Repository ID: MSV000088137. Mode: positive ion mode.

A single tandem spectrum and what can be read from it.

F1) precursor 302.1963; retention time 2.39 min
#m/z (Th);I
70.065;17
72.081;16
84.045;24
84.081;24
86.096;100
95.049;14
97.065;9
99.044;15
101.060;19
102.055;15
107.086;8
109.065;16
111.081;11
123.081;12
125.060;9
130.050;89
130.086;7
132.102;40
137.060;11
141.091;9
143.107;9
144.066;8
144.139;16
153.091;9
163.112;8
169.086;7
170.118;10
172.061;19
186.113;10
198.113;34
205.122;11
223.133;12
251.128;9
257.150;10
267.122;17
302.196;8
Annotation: Ion C15H28NO5+, likely [M+H]+ of C15H27NO5; structure open. Likely class: Carboxylic acids and derivatives. (p = 0.96)
